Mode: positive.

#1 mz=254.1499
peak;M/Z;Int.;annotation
1;70.0655;0.634;C4H8N+
2;72.0811;0.029;
3;74.0969;0.024;
4;84.0810;0.064;C5H10N+
5;86.0601;0.069;C4H8NO+
6;98.0600;0.068;C5H8NO+
7;111.0914;0.029;
8;112.0759;1.000;C6H10NO+
9;113.0792;0.031;
10;115.0870;0.113;C5H11N2O+
11;120.0814;0.038;
12;124.0764;0.048;C7H10NO+
13;125.0713;0.026;
14;126.0554;0.044;C6H8NO2+
15;127.0867;0.042;C6H11N2O+
16;138.0551;0.029;
17;139.0862;0.033;
18;140.0710;0.560;C7H10NO2+
19;141.0749;0.023;
20;141.1029;0.049;C7H13N2O+
21;153.1021;0.026;
22;167.0817;0.028;
23;169.0976;0.034;
24;179.0820;0.026;
25;181.0969;0.027;
26;193.0983;0.034;
27;195.1133;0.056;C10H15N2O2+
28;199.8262;0.025;
29;207.1114;0.025;
30;208.1454;0.031;
31;209.0933;0.046;C10H13N2O3+
32;209.1287;0.043;C11H17N2O2+
33;210.1222;0.032;
34;236.1401;0.049;C12H18N3O2+
35;237.1238;0.043;C12H17N2O3+
36;254.1498;0.165;C12H20N3O3+ precursor
Likely formula C12H19N3O3 ([M+H]+, ion C12H20N3O3+). Likely class: Carboxylic acids and derivatives. Elutes at 41 s.
Structure candidates for C12H19N3O3 [M+H]+, most likely first: 0.49 CC(=O)N1CCCC1C(=O)N1CCCC1C(N)=O | 0.03 CC=C(NC(=O)C1CCCN1C(C)=O)C(=O)NC | 0.48 something else

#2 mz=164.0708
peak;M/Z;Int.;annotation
1;62.9412;0.016;
2;70.0655;0.027;
3;91.0545;0.024;
4;97.8785;0.018;
5;102.1145;0.016;
6;105.0337;0.116;C7H5O+
7;105.0707;0.020;
8;118.0654;0.137;C8H8N+
9;120.0803;0.019;
10;135.0558;0.030;
11;136.0759;0.044;C8H10NO+
12;137.0715;0.023;
13;137.1070;0.023;
14;146.0605;1.000;C9H8NO+
15;146.0969;0.086;
16;147.0646;0.030;
17;147.0920;0.025;
18;164.0706;0.160;C9H10NO2+ precursor
Composition C9H10NO2+; not identified further. Elutes at 41 s.

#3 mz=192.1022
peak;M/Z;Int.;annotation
1;70.0655;0.085;C4H8N+
2;94.0654;0.029;
3;96.0446;0.055;C5H6NO+
4;99.0441;0.028;
5;107.0489;0.022;
6;120.0809;0.051;C8H10N+
7;124.0389;0.032;
8;146.0603;0.094;C9H8NO+
9;146.0965;0.049;C10H12N+
10;164.1183;0.032;
11;165.1026;0.038;
12;173.0719;0.033;
13;174.0916;1.000;C11H12NO+
14;175.0870;0.066;
15;176.1067;0.031;
16;192.1018;0.263;C11H14NO2+ precursor
Composition C11H14NO2+; not identified further. Elutes at 42 s.

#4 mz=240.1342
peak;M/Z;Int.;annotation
1;70.0655;1.000;C4H8N+
2;72.0812;0.153;C4H10N+
3;84.0810;0.314;C5H10N+
4;86.0601;0.101;C4H8NO+
5;86.0966;0.079;C5H12N+
6;96.0442;0.146;C5H6NO+
7;96.0811;0.085;C6H10N+
8;98.0602;0.482;C5H8NO+
9;98.0965;0.107;C6H12N+
10;100.0759;0.158;C5H10NO+
11;101.0602;0.149;C5H9O2+
12;105.0336;0.211;C7H5O+
13;110.0602;0.076;C6H8NO+
14;112.0759;0.136;C6H10NO+
15;115.0868;0.585;C5H11N2O+
16;124.0396;0.167;C6H6NO2+
17;124.0761;0.133;C7H10NO+
18;126.0554;0.240;C6H8NO2+
19;127.0869;0.202;C6H11N2O+
20;129.1026;0.241;C6H13N2O+
21;138.0558;0.075;C7H8NO2+
22;138.0667;0.069;C6H8N3O+
23;139.0862;0.079;C7H11N2O+
24;141.1027;0.095;C7H13N2O+
25;149.0603;0.069;C9H9O2+
26;152.0711;0.134;C8H10NO2+
27;153.1025;0.088;C8H13N2O+
28;163.0756;0.104;C10H11O2+
29;181.0976;0.121;C9H13N2O2+
30;195.1136;0.263;C10H15N2O2+
31;195.1500;0.081;
32;196.1449;0.129;C10H18N3O+
33;222.1239;0.345;C11H16N3O2+
34;223.1082;0.164;C11H15N2O3+
35;223.1440;0.088;
36;240.1347;0.136;C11H18N3O3+ precursor
Composition C11H18N3O3+; not identified further. Likely class: Carboxylic acids and derivatives. Elutes at 42 s.

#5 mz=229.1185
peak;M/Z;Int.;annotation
1;70.0655;0.957;C4H8N+
2;71.0689;0.033;
3;72.0811;0.480;C4H10N+
4;84.0446;0.070;C4H6NO+
5;84.0810;0.083;C5H10N+
6;86.0602;0.080;C4H8NO+
7;86.0966;0.399;C5H12N+
8;98.0602;0.064;C5H8NO+
9;100.0756;0.117;C5H10NO+
10;103.0865;0.032;
11;112.0760;0.312;C6H10NO+
12;114.0554;0.039;
13;115.0868;0.569;C5H11N2O+
14;116.0707;0.339;C5H10NO2+
15;117.0743;0.050;
16;126.0918;0.032;
17;128.0726;0.029;
18;128.0821;0.207;
19;129.1025;1.000;C6H13N2O+
20;130.1062;0.070;
21;138.0918;0.033;
22;140.0710;0.159;C7H10NO2+
23;141.1027;0.067;C7H13N2O+
24;143.1180;0.055;C7H15N2O+
25;154.0863;0.046;C8H12NO2+
26;155.1178;0.033;
27;166.0864;0.052;C9H12NO2+
28;169.0979;0.047;C8H13N2O2+
29;170.1180;0.042;C9H16NO2+
30;173.0925;0.041;C7H13N2O3+
31;183.1133;0.189;C9H15N2O2+
32;183.1500;0.088;
33;185.0916;0.047;C8H13N2O3+
34;210.1263;0.036;
35;211.1087;0.102;C10H15N2O3+
36;211.1443;0.083;
Likely formula C10H16N2O4 ([M+H]+, ion C10H17N2O4+). Likely class: Carboxylic acids and derivatives. Elutes at 42 s.

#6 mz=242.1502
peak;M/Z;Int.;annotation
1;70.0655;1.000;C4H8N+
2;72.0812;0.217;C4H10N+
3;84.0446;0.059;C4H6NO+
4;84.0809;0.200;C5H10N+
5;86.0602;0.136;C4H8NO+
6;86.0966;0.247;C5H12N+
7;88.0759;0.047;C4H10NO+
8;98.0603;0.096;C5H8NO+
9;100.0760;0.148;C5H10NO+
10;112.0758;0.325;C6H10NO+
11;114.0554;0.068;C5H8NO2+
12;115.0870;0.240;C5H11N2O+
13;116.0710;0.175;C5H10NO2+
14;126.0551;0.087;C6H8NO2+
15;127.0869;0.060;C6H11N2O+
16;128.0709;0.072;C6H10NO2+
17;128.1074;0.055;C7H14NO+
18;129.1026;0.481;C6H13N2O+
19;139.0866;0.070;C7H11N2O+
20;140.0710;0.346;C7H10NO2+
21;141.1027;0.061;C7H13N2O+
22;143.1184;0.211;C7H15N2O+
23;145.1337;0.117;C7H17N2O+
24;155.0816;0.084;C7H11N2O2+
25;166.0859;0.051;C9H12NO2+
26;181.0977;0.056;C9H13N2O2+
27;183.1133;0.047;C9H15N2O2+
28;183.1496;0.092;C10H19N2O+
29;196.1454;0.090;C10H18N3O+
30;197.0929;0.122;C9H13N2O3+
31;197.1288;0.095;C10H17N2O2+
32;211.1079;0.054;C10H15N2O3+
33;223.1074;0.048;
34;225.1236;0.080;C11H17N2O3+
35;225.1588;0.062;
36;242.1498;0.149;C11H20N3O3+ precursor
Tentative composition C11H20N3O3+. Elutes at 42 s.

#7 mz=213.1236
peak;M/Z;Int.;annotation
1;70.0655;1.000;C4H8N+
2;72.0811;0.316;C4H10N+
3;82.0652;0.176;C5H8N+
4;84.0447;0.144;C4H6NO+
5;84.0810;0.255;C5H10N+
6;86.0603;0.277;C4H8NO+
7;86.0967;0.466;C5H12N+
8;98.0604;0.417;C5H8NO+
9;100.0757;0.157;C5H10NO+
10;109.0651;0.153;C7H9O+
11;110.0605;0.547;C6H8NO+
12;112.0759;0.374;C6H10NO+
13;113.0711;0.162;C5H9N2O+
14;114.0553;0.216;C5H8NO2+
15;115.0869;0.204;C5H11N2O+
16;124.0760;0.189;C7H10NO+
17;125.0713;0.144;C6H9N2O+
18;126.0553;0.176;C6H8NO2+
19;126.0922;0.155;C7H12NO+
20;127.0869;0.201;C6H11N2O+
21;138.0553;0.256;C7H8NO2+
22;139.0869;0.208;C7H11N2O+
23;140.0709;0.190;C7H10NO2+
24;143.1183;0.159;C7H15N2O+
25;152.0710;0.252;C8H10NO2+
26;153.1028;0.185;C8H13N2O+
27;154.0863;0.142;C8H12NO2+
28;167.0820;0.232;C8H11N2O2+
29;167.1181;0.470;C9H15N2O+
30;168.1024;0.157;C9H14NO2+
31;169.0973;0.335;C8H13N2O2+
32;180.1136;0.426;
33;181.0979;0.134;C9H13N2O2+
34;195.0770;0.204;
35;195.1132;0.358;C10H15N2O2+
36;213.1236;0.562;C10H17N2O3+ precursor
Likely formula C10H16N2O3 ([M+H]+, ion C10H17N2O3+). Elutes at 43 s.

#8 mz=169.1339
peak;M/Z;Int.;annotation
1;70.0655;0.154;C4H8N+
2;72.0811;0.116;C4H10N+
3;81.0702;0.112;C6H9+
4;82.0654;0.026;C5H8N+
5;84.0808;0.032;C5H10N+
6;85.8991;0.021;
7;94.0288;0.082;
8;96.0443;0.026;C5H6NO+
9;98.0606;0.027;C5H8NO+
10;109.0650;0.343;C7H9O+
11;110.0601;0.096;C6H8NO+
12;111.0443;0.094;
13;112.0758;0.028;C6H10NO+
14;113.0712;0.035;C5H9N2O+
15;123.0807;0.153;C8H11O+
16;124.0761;0.233;C7H10NO+
17;126.0554;0.026;
18;127.0765;0.053;
19;127.0867;0.148;C6H11N2O+
20;128.0197;0.028;
21;137.0715;0.041;
22;137.1075;0.041;C8H13N2+
23;151.0863;0.037;
24;152.0709;0.167;
25;152.1077;0.044;C9H14NO+
26;163.1500;0.023;
27;169.1338;1.000;C9H17N2O+ precursor
Composition C9H17N2O+; not identified further. May be an in-source fragment. Elutes at 43 s.

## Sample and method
Species: Homo sapiens
Acquired on: Q Exactive
Run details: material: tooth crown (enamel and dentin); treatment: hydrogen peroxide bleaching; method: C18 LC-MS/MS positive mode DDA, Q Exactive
Project: phase 3 300 human teeth samples
